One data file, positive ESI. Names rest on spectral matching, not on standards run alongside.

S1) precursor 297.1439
297.144 ... 100 "C14H21N2O5+ precursor" | 84.081 ... 50 "C5H10N+" | 126.055 ... 21 "C6H8NO2+" | 192.101 ... 17 "C11H14NO2+" | 279.073 ... 13 | 108.044 ... 11 "C6H6NO+" | 251.141 ... 8 | 191.117 ... 7 "C11H15N2O+" | 70.065 ... 7 "C4H8N+" | 86.096 ... 7 "C5H12N+" | 192.120 ... 6 | 130.086 ... 6 "C6H12NO2+" | 69.070 ... 6 "C5H9+" | 96.044 ... 6 "C5H6NO+"
Assignment: Likely formula C14H20N2O5 ([M+H]+, ion C14H21N2O5+). Confidence 0.90. RT = 3.2 min

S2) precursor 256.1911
256.190 ... 100 "C14H26NO3+ precursor" | 238.180 ... 20 "C14H24NO2+ (H2O lost)" | 220.169 ... 13 "C14H22NO+ (2 H2O lost)" | 70.065 ... 4 "C4H8N+" | 96.081 ... 3 "C6H10N+" | 238.107 ... 3 | 105.070 ... 3 "C8H9+" | 210.100 ... 3 | 108.081 ... 2 "C7H10N+" | 79.054 ... 2 "C6H7+" | 94.065 ... 2 "C6H8N+" | 105.034 ... 2 "C7H5O+" | 69.070 ... 2 "C5H9+" | 67.054 ... 2 "C5H7+"
Assignment: The ion is C14H26NO3+. Confidence 1.00. RT = 3.4 min

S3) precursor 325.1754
325.175 ... 100 "C16H25N2O5+ precursor" | 72.081 ... 76 "C4H10N+" | 84.081 ... 44 "C5H10N+" | 209.081 ... 22 "C11H13O4+" | 191.070 ... 21 "C11H11O3+" | 166.061 ... 19 "C9H10O3+•" | 308.148 ... 15 "C16H22NO5+ (NH3 lost)" | 192.101 ... 15 "C11H14NO2+" | 70.065 ... 15 "C4H8N+" | 89.107 ... 12 "C4H13N2+" | 126.055 ... 10 "C6H8NO2+" | 120.055 ... 10 | 199.071 ... 8 "C8H11N2O4+" | 130.086 ... 8 "C6H12NO2+"
Assignment: Likely formula C16H24N2O5 ([M+H]+, ion C16H25N2O5+). Confidence 0.71. RT = 3.3 min

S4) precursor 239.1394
221.128 ... 100 "C12H17N2O2+ (H2O lost)" | 175.123 ... 65 "C11H15N2+ (CH2O2 + H2O lost)" | 239.139 ... 35 "C12H19N2O3+ precursor" | 119.060 ... 21 "C7H7N2+" | 107.060 ... 14 "C6H7N2+" | 133.076 ... 12 "C8H9N2+" | 69.070 ... 7 "C5H9+" | 84.081 ... 7 "C5H10N+" | 134.096 ... 5 "C9H12N+" | 148.112 ... 5 "C10H14N+ (C2H5NO3 lost)" | 106.065 ... 4 | 125.071 ... 3 | 82.065 ... 3 | 195.092 ... 3
Assignment: Likely formula C12H18N2O3 ([M+H]+, ion C12H19N2O3+). Confidence 0.76. RT = 3.6 min

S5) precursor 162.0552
162.055 ... 100 "C9H8NO2+ precursor" | 116.049 ... 16 "C8H6N+ (CH2O2 lost)" | 144.044 ... 15 "C9H6NO+ (H2O lost)" | 134.060 ... 14 "C8H8NO+ (CO lost)" | 89.038 ... 2 "C7H5+ (C2H3NO2 lost)" | 106.065 ... 2 "C7H8N+ (C2O2 lost)" | 117.979 ... 1 | 107.049 ... 1 "C7H7O+ (C2HNO lost)" | 91.054 ... 1 "C7H7+ (C2HNO2 lost)" | 116.971 ... 1
Assignment: The ion is C9H8NO2+. Likely class: Quinolines and derivatives. Confidence 1.00. RT = 3.2 min

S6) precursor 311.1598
311.160 ... 100 "C15H23N2O5+ precursor" | 84.081 ... 53 "C5H10N+" | 140.071 ... 26 "C7H10NO2+" | 130.086 ... 10 "C6H12NO2+" | 86.096 ... 10 "C5H12N+" | 125.047 ... 8 "C6H7NO2+•" | 67.054 ... 7 "C5H7+" | 70.065 ... 6 "C4H8N+" | 126.091 ... 5 "C7H12NO+" | 152.081 ... 5 | 96.045 ... 5 "C5H6NO+" | 180.077 ... 5 | 60.044 ... 5 "C2H6NO+" | 69.070 ... 4 "C5H9+"
Assignment: Likely formula C15H22N2O5 ([M+H]+, ion C15H23N2O5+). Likely class: Carboxylic acids and derivatives. Confidence 0.95. RT = 3.3 min.
Chance of each structure for C15H22N2O5 [M+H]+: COc1cn(CCCCC(NC(C)=O)C(=O)O)c(C)cc1=O (in silico) 0.07; CCc1c(O)c(=O)ccn1CCCCC(NC(C)=O)C(=O)O (in silico) 0.03; not listed 0.90

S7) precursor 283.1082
188.070 ... 100 "C11H10NO2+ (C5H5NO lost)" | 146.060 ... 79 "C9H8NO+" | 118.065 ... 35 "C8H8N+" | 144.081 ... 20 "C10H10N+" | 283.107 ... 15 "C16H15N2O3+ precursor" | 96.044 ... 13 "C5H6NO+" | 84.081 ... 7 | 170.060 ... 6 "C11H8NO+" | 143.073 ... 4 | 140.070 ... 4 | 142.065 ... 3 | 70.065 ... 2 | 237.123 ... 2 | 265.096 ... 2
Assignment: The ion is C16H15N2O3+. Confidence 0.94. RT = 3.6 min.
Chance of each structure for C16H15N2O3 [M]+: O=C(O)C(Cc1c[nH]c2ccccc12)[n+]1cccc(O)c1 (in silico) 0.23; not listed 0.77

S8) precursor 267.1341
267.133 ... 100 "C13H19N2O4+ precursor" | 221.128 ... 48 "C12H17N2O2+ (CH2O2 lost)" | 96.044 ... 35 "C5H6NO+" | 84.081 ... 16 "C5H10N+" | 162.091 ... 10 "C10H12NO+" | 161.107 ... 7 "C10H13N2+" | 82.065 ... 7 "C5H8N+" | 86.096 ... 7 "C5H12N+" | 179.117 ... 7 "C10H15N2O+ (C3H4O3 lost)" | 124.076 ... 5 "C7H10NO+" | 69.070 ... 5 "C5H9+" | 99.044 ... 4 "C5H7O2+" | 70.065 ... 4 "C4H8N+" | 55.054 ... 4 "C4H7+"
Assignment: Likely formula C13H18N2O4 ([M+H]+, ion C13H19N2O4+). Likely class: Carboxylic acids and derivatives. Confidence 0.76. RT = 3.3 min

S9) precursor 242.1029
161.060 ... 100 "C10H9O2+ (CH7NO3 lost)" | 189.054 ... 92 "C11H9O3+ (2 H2O + NH3 lost)" | 207.065 ... 33 "C11H11O4+ (H2O + NH3 lost)" | 242.101 ... 29 "C11H16NO5+ precursor" | 70.065 ... 25 | 179.070 ... 18 "C10H11O3+ (CH5NO2 lost)" | 86.097 ... 14 | 168.066 ... 10 "C8H10NO3+ (C3H6O2 lost)" | 196.096 ... 10 | 82.065 ... 9 | 224.128 ... 8 | 84.081 ... 8 | 122.059 ... 7 | 224.091 ... 7 "C11H14NO4+ (H2O lost)"
Assignment: The ion is C11H16NO5+. Confidence 1.00. RT = 3.5 min

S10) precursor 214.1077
140.071 ... 100 "C7H10NO2+ (C3H6O2 lost)" | 214.107 ... 79 "C10H16NO4+ precursor" | 122.060 ... 72 "C7H8NO+ (C3H8O3 lost)" | 136.076 ... 41 "C8H10NO+ (C2H6O3 lost)" | 154.086 ... 31 "C8H12NO2+ (C2H4O2 lost)" | 182.081 ... 28 "C9H12NO3+ (CH4O lost)" | 196.097 ... 21 "C10H14NO3+ (H2O lost)" | 94.065 ... 21 "C6H8N+" | 110.060 ... 15 "C6H8NO+" | 108.081 ... 14 "C7H10N+" | 109.065 ... 7 "C7H9O+" | 168.101 ... 7 "C9H14NO2+ (CH2O2 lost)" | 98.060 ... 7 "C5H8NO+" | 164.071 ... 6 "C9H10NO2+ (CH6O2 lost)"
Assignment: Likely formula C10H15NO4 ([M+H]+, ion C10H16NO4+). Confidence 0.89. RT = 3.2 min

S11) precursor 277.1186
277.118 ... 100 "C14H17N2O4+ precursor" | 231.113 ... 45 "C13H15N2O2+ (CH2O2 lost)" | 188.070 ... 42 "C11H10NO2+ (C3H7NO2 lost)" | 185.107 ... 36 "C12H13N2+ (C2H4O4 lost)" | 147.055 ... 35 "C8H7N2O+" | 168.081 ... 31 "C12H10N+" | 144.081 ... 30 "C10H10N+" | 146.060 ... 25 "C9H8NO+" | 186.091 ... 24 "C12H12NO+ (C2H5NO3 lost)" | 118.065 ... 18 "C8H8N+" | 132.081 ... 17 "C9H10N+" | 84.081 ... 16 "C5H10N+" | 70.065 ... 14 "C4H8N+" | 156.081 ... 12 "C11H10N+"
Assignment: Likely formula C14H16N2O4 ([M+H]+, ion C14H17N2O4+). Confidence 0.93. RT = 3.4 min

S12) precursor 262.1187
262.118 ... 100 "C13H16N3O3+ precursor" | 216.113 ... 53 "C12H14N3O+ (CH2O2 lost)" | 120.081 ... 47 "C8H10N+" | 103.054 ... 11 "C8H7+" | 87.055 ... 7 "C3H7N2O+" | 145.076 ... 7 "C9H9N2+" | 114.066 ... 5 "C4H8N3O+" | 84.081 ... 5 "C5H10N+" | 146.060 ... 5 "C9H8NO+" | 244.108 ... 4 "C13H14N3O2+ (H2O lost)" | 86.097 ... 4 "C5H12N+" | 70.065 ... 4 "C4H8N+" | 107.049 ... 4 "C7H7O+" | 79.054 ... 4 "C6H7+"
Assignment: Likely formula C13H15N3O3 ([M+H]+, ion C13H16N3O3+). Likely class: Carboxylic acids and derivatives. Confidence 0.85. RT = 3.3 min

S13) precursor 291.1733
132.084 ... 100 "C6H14NS+" | 84.081 ... 93 "C5H10N+" | 291.172 ... 37 "C13H27N2O3S+ precursor" | 98.096 ... 18 "C6H12N+" | 61.011 ... 15 "C2H5S+" | 70.065 ... 5 "C4H8N+" | 245.164 ... 3 | 72.081 ... 3 | 130.122 ... 2 | 273.125 ... 2 | 86.060 ... 2 | 160.076 ... 2 | 97.065 ... 2 | 67.054 ... 2
Assignment: Likely formula C13H26N2O3S ([M+H]+, ion C13H27N2O3S+). Likely class: Carboxylic acids and derivatives. Confidence 0.96. RT = 3.6 min

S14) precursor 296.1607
191.118 ... 100 "C11H15N2O+" | 254.149 ... 32 "C12H20N3O3+ (C2H2O lost)" | 182.129 ... 30 "C9H16N3O+" | 183.133 ... 28 | 100.076 ... 25 "C5H10NO+" | 84.081 ... 24 "C5H10N+" | 114.066 ... 22 "C4H8N3O+" | 149.107 ... 21 "C9H13N2+" | 296.161 ... 18 "C14H22N3O4+ precursor" | 132.081 ... 13 "C9H10N+" | 251.102 ... 10 "C12H15N2O4+ (C2H7N lost)" | 70.065 ... 8 "C4H8N+" | 139.074 ... 6 | 115.070 ... 6
Assignment: Formula C14H21N3O4 ([M+H]+), rings plus double bonds: 6. No structure assigned. RT = 3.1 min

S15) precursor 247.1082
156.081 ... 100 "C11H10N+ (C2H5NO3 lost)" | 98.984 ... 91 | 247.107 ... 33 "C13H15N2O3+ precursor" | 173.021 ... 28 | 230.081 ... 25 "C13H12NO3+ (NH3 lost)" | 174.091 ... 20 "C11H12NO+ (C2H3NO2 lost)" | 86.096 ... 20 | 129.070 ... 16 "C10H9+" | 170.060 ... 14 "C11H8NO+ (C2H7NO2 lost)" | 188.070 ... 13 "C11H10NO2+ (C2H5NO lost)" | 130.065 ... 13 "C9H8N+" | 132.081 ... 12 "C9H10N+" | 229.097 ... 10 "C13H13N2O2+ (H2O lost)" | 144.081 ... 10 "C10H10N+"
Assignment: Likely formula C13H14N2O3 ([M+H]+, ion C13H15N2O3+). Confidence 0.96. RT = 3.1 min.
Chance of each structure for C13H14N2O3 [M+H]+: O=C(O)C1Cc2c([nH]c3ccccc23)C(CO)N1 0.30; N-Acetyltryptophan, CC(=O)NC(Cc1c[nH]c2ccccc12)C(=O)O 0.04; not listed 0.66

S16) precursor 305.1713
100.076 ... 100 "C5H10NO+" | 146.081 ... 43 "C6H12NO3+" | 305.171 ... 23 "C13H25N2O6+ precursor" | 259.165 ... 23 "C12H23N2O4+ (CH2O2 lost)" | 84.081 ... 15 "C5H10N+" | 82.065 ... 12 "C5H8N+" | 86.096 ... 12 "C5H12N+" | 95.060 ... 9 "C5H7N2+" | 116.071 ... 8 "C5H10NO2+" | 287.161 ... 8 "C13H23N2O5+ (H2O lost)" | 72.081 ... 7 "C4H10N+" | 132.102 ... 6 "C6H14NO2+" | 70.065 ... 5 "C4H8N+" | 58.065 ... 5 "C3H8N+"
Assignment: Likely formula C13H24N2O6 ([M+H]+, ion C13H25N2O6+). Confidence 0.98. RT = 3.2 min.
Chance of each structure for C13H24N2O6 [M+H]+: CCC(C)C(NC(=O)C(NC(C)C(=O)O)C(C)O)C(=O)O (in silico) 0.05; CCC(C)C(NC(=O)C(C)NC(C(=O)O)C(C)O)C(=O)O (in silico) 0.05; not listed 0.90

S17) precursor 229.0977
183.092 ... 100 "C12H11N2+ (CH2O2 lost)" | 229.097 ... 75 "C13H13N2O2+ precursor" | 70.065 ... 33 "C4H8N+" | 116.071 ... 6 | 211.086 ... 6 "C13H11N2O+ (H2O lost)" | 86.096 ... 6 | 72.081 ... 5 | 188.070 ... 4 | 146.060 ... 3 | 182.084 ... 3 | 142.065 ... 3 | 84.081 ... 2
Assignment: Best ion formula, uncertain: C13H13N2O2+. Confidence 0.76. RT = 3.5 min.
Chance of each structure for C13H12N2O2 [M+H]+: CC1=NC(C(=O)O)Cc2c1[nH]c1ccccc21 0.32; not listed 0.68

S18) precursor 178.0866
91.054 ... 100 "C7H7+ (C3H5NO2 lost)" | 60.045 ... 46 "C2H6NO+" | 178.086 ... 10 "C10H12NO2+ precursor" | 88.022 ... 2
Assignment: The ion is C10H12NO2+. Likely class: Benzene and substituted derivatives. Confidence 1.00. RT = 3.6 min

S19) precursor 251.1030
251.103 ... 100 "C12H15N2O4+ precursor" | 207.076 ... 50 "C10H11N2O3+ (C2H4O lost)" | 233.092 ... 46 "C12H13N2O3+ (H2O lost)" | 163.087 ... 22 "C9H11N2O+ (C3H4O3 lost)" | 133.076 ... 16 "C8H9N2+" | 189.066 ... 15 "C10H9N2O2+ (C2H6O2 lost)" | 205.097 ... 12 "C11H13N2O2+ (CH2O2 lost)" | 86.096 ... 10 | 203.081 ... 8 "C11H11N2O2+ (CH4O2 lost)" | 205.134 ... 7 | 147.092 ... 7 "C9H11N2+" | 175.087 ... 6 "C10H11N2O+ (C2H4O3 lost)" | 106.065 ... 6 "C7H8N+" | 221.092 ... 6 "C11H13N2O3+ (CH2O lost)"
Assignment: The ion is C12H15N2O4+. Confidence 1.00. RT = 3.2 min

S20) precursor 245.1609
114.066 ... 100 "C4H8N3O+" | 245.160 ... 29 "C10H21N4O3+ precursor" | 86.096 ... 13 "C5H12N+" | 84.081 ... 5 "C5H10N+" | 132.102 ... 4 "C6H14NO2+" | 174.022 ... 4 | 70.065 ... 3 | 86.071 ... 3 | 185.038 ... 3 | 127.039 ... 3 | 128.107 ... 3 | 227.047 ... 2 | 182.129 ... 2 | 69.070 ... 2
Assignment: Likely formula C10H20N4O3 ([M+H]+, ion C10H21N4O3+). Likely class: Carboxylic acids and derivatives. Confidence 0.96. RT = 3.2 min.
Chance of each structure for C10H20N4O3 [M+H]+: CCC(C)C(NC(=O)CN(C)C(=N)N)C(=O)O 0.11; CC(C)CC(NC(=O)CN(C)C(=N)N)C(=O)O 0.10; not listed 0.79

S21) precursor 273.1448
84.081 ... 100 "C5H10N+" | 273.145 ... 44 "C12H21N2O5+ precursor" | 124.112 ... 37 "C8H14N+" | 213.123 ... 34 "C10H17N2O3+ (C2H4O2 lost)" | 82.065 ... 29 "C5H8N+" | 128.070 ... 22 "C6H10NO2+" | 72.081 ... 19 "C4H10N+" | 150.091 ... 17 "C9H12NO+" | 141.139 ... 17 "C8H17N2+" | 100.076 ... 14 "C5H10NO+" | 86.060 ... 13 "C4H8NO+" | 70.065 ... 12 "C4H8N+" | 168.102 ... 12 "C9H14NO2+" | 139.002 ... 11
Assignment: Best ion formula, uncertain: C12H21N2O5+. Confidence 0.78. RT = 3.2 min

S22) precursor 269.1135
84.081 ... 100 "C5H10N+" | 136.076 ... 100 "C8H10NO+" | 181.097 ... 83 "C9H13N2O2+ (C3H4O3 lost)" | 70.065 ... 60 "C4H8N+" | 82.065 ... 53 "C5H8N+" | 227.102 ... 39 "C10H15N2O4+ (C2H2O lost)" | 163.086 ... 33 "C9H11N2O+" | 209.128 ... 28 | 110.097 ... 28 "C7H12N+" | 126.055 ... 20 "C6H8NO2+" | 223.107 ... 17 "C11H15N2O3+ (CH2O2 lost)" | 269.114 ... 16 "C12H17N2O5+ precursor" | 164.107 ... 14 "C10H14NO+" | 210.132 ... 14
Assignment: Likely formula C12H16N2O5 ([M+H]+, ion C12H17N2O5+). Confidence 0.76. RT = 3.1 min

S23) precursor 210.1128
96.044 ... 100 "C5H6NO+" | 210.112 ... 85 "C11H16NO3+ precursor" | 140.034 ... 13 "C6H6NO3+ (C5H10 lost)" | 164.060 ... 13 | 69.070 ... 13 "C5H9+" | 162.055 ... 7 "C9H8NO2+ (C2H8O lost)" | 73.065 ... 7 "C4H9O+" | 192.102 ... 3 | 126.022 ... 3 | 182.044 ... 3 | 122.060 ... 2 | 110.060 ... 2
Assignment: Best ion formula, uncertain: C11H16NO3+. Confidence 0.76. RT = 3.2 min.
Chance of each structure for C11H15NO3 [M+H]+: 2-(3-hydroxypyridin-1-ium-1-yl)-4-methylpentanoate, CC(C)CC(C(=O)[O-])[n+]1cccc(O)c1 0.14; not listed 0.86

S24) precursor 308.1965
308.197 ... 100 "C16H26N3O3+ precursor" | 84.081 ... 39 "C5H10N+" | 137.107 ... 22 "C8H13N2+" | 221.164 ... 11 "C13H21N2O+ (C3H5NO2 lost)" | 86.096 ... 9 "C5H12N+" | 264.207 ... 9 "C15H26N3O+ (CO2 lost)" | 130.086 ... 9 "C6H12NO2+" | 70.065 ... 6 "C4H8N+" | 72.081 ... 5 "C4H10N+" | 266.186 ... 5 "C14H24N3O2+ (C2H2O lost)" | 126.091 ... 5 "C7H12NO+" | 136.112 ... 5 "C9H14N+" | 60.044 ... 4 "C2H6NO+" | 85.065 ... 4 "C5H9O+"
Assignment: Best ion formula, uncertain: C16H26N3O3+. Confidence 0.78. RT = 3.3 min

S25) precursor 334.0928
127.039 ... 100 "C6H7O3+" | 162.055 ... 71 "C9H8NO2+" | 208.060 ... 41 "C10H10NO4+" | 84.081 ... 38 "C5H10N+" | 70.065 ... 22 "C4H8N+" | 190.050 ... 18 "C10H8NO3+" | 86.096 ... 10 | 175.062 ... 9 | 122.060 ... 8 "C7H8NO+" | 288.086 ... 8 "C15H14NO5+ (CH2O2 lost)" | 188.070 ... 7 "C11H10NO2+" | 188.034 ... 7 "C10H6NO3+" | 163.086 ... 7 | 56.050 ... 7 "C3H6N+"
Assignment: Formula C16H15NO7 ([M+H]+), rings plus double bonds: 10. No structure assigned. RT = 3.6 min

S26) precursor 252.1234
86.060 ... 100 "C4H8NO+" | 107.049 ... 58 "C7H7O+" | 104.070 ... 13 "C4H10NO2+" | 87.044 ... 9 "C4H7O2+" | 252.121 ... 9 "C13H18NO4+ precursor" | 146.096 ... 6 "C10H12N+" | 206.118 ... 5 "C12H16NO2+ (CH2O2 lost)" | 82.065 ... 5 "C5H8N+" | 121.065 ... 4 | 84.081 ... 4 | 177.138 ... 4 | 91.054 ... 4 | 192.102 ... 3 | 116.071 ... 3
Assignment: Likely formula C13H17NO4 ([M+H]+, ion C13H18NO4+). Likely class: Carboxylic acids and derivatives. Confidence 0.95. RT = 3.5 min.
Chance of each structure for C13H17NO4 [M+H]+: O=C(O)CCCNC(=O)CCc1ccc(O)cc1 (in silico) 0.21; not listed 0.79

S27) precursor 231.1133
158.096 ... 100 "C11H12N+ (C2H3NO2 lost)" | 72.081 ... 29 | 231.112 ... 23 "C13H15N2O2+ precursor" | 130.065 ... 23 "C9H8N+" | 188.070 ... 23 "C11H10NO2+ (C2H5N lost)" | 168.080 ... 22 "C12H10N+ (CH5NO2 lost)" | 214.086 ... 20 "C13H12NO2+ (NH3 lost)" | 146.060 ... 17 "C9H8NO+ (C4H7NO lost)" | 143.073 ... 13 "C10H9N+•" | 144.081 ... 12 "C10H10N+ (C3H5NO2 lost)" | 86.096 ... 11 | 84.081 ... 9 | 154.065 ... 8 "C11H8N+ (C2H7NO2 lost)" | 74.024 ... 8 "C2H4NO2+"
Assignment: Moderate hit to Tetrahydroharman-3-carboxylic acid, CC1NC(C(=O)O)Cc2c1[nH]c1ccccc21; C13H14N2O2 as [M+H]+. The formula is firmer than the structure. (Harmala alkaloids). RT = 3.5 min

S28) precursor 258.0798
258.079 ... 100 "C11H16NO4S+ precursor" | 164.071 ... 60 "C9H10NO2+ (C2H6O2S lost)" | 126.055 ... 23 "C6H8NO2+" | 133.032 ... 18 "C5H9O2S+" | 212.074 ... 10 "C10H14NO2S+ (CH2O2 lost)" | 61.011 ... 10 "C2H5S+" | 87.026 ... 7 "C4H7S+" | 86.096 ... 7 "C5H12N+" | 165.078 ... 7 "C9H11NO2+•" | 70.065 ... 5 "C4H8N+" | 210.076 ... 4 "C10H12NO4+ (CH4S lost)" | 152.070 ... 4 "C8H10NO2+" | 122.060 ... 3 "C7H8NO+" | 94.065 ... 3 "C6H8N+"
Assignment: Likely formula C11H15NO4S ([M+H]+, ion C11H16NO4S+). Likely class: Carboxylic acids and derivatives. Confidence 0.98. RT = 3.2 min.
Chance of each structure for C11H15NO4S [M+H]+: CSCCC(C(=O)O)n1ccc(=O)c(O)c1C 0.18; CSCCC(C(=O)O)n1c(C)cc(O)cc1=O 0.07; CSCCC(Nc1cc(O)cc(O)c1)C(=O)O (in silico) 0.04; not listed 0.71

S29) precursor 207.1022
147.080 ... 100 "C10H11O+ (C2H4O2 lost)" | 119.085 ... 83 "C9H11+ (C3H4O3 lost)" | 162.055 ... 62 | 105.070 ... 58 "C8H9+" | 91.054 ... 51 "C7H7+" | 207.101 ... 39 "C12H15O3+ precursor" | 129.070 ... 36 "C10H9+ (C2H6O3 lost)" | 143.085 ... 32 "C11H11+ (CH2O2 + H2O lost)" | 67.054 ... 22 "C5H7+" | 189.090 ... 19 "C12H13O2+ (H2O lost)" | 58.065 ... 15 | 161.096 ... 14 "C11H13O+ (CH2O2 lost)" | 165.091 ... 13 "C10H13O2+ (C2H2O lost)" | 117.070 ... 12 "C9H9+ (C3H6O3 lost)"
Assignment: The ion is C12H15O3+. Confidence 1.00. RT = 3.1 min

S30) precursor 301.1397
84.081 ... 100 "C5H10N+" | 110.096 ... 63 "C7H12N+" | 136.076 ... 59 "C8H10NO+" | 126.091 ... 46 "C7H12NO+" | 241.118 ... 35 "C11H17N2O4+ (C2H4O2 lost)" | 114.066 ... 32 | 128.071 ... 20 "C6H10NO2+" | 154.086 ... 17 "C8H12NO2+" | 70.065 ... 12 "C4H8N+" | 82.065 ... 11 "C5H8N+" | 197.129 ... 11 "C10H17N2O2+" | 86.096 ... 9 "C5H12N+" | 195.113 ... 9 "C10H15N2O2+" | 142.086 ... 8 "C7H12NO2+"
Assignment: The ion is C13H21N2O6+. Another ion of the same compound would help confirm this. Confidence 0.94. RT = 3.5 min

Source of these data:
Organism or sample type: Mus musculus
Instrument: Q Exactive
Sample metadata: strain: C57BL/6J; material: feces; method: Q Exactive
Dataset: Hyperglycemic Gut Antibiotic Resilience
Keywords: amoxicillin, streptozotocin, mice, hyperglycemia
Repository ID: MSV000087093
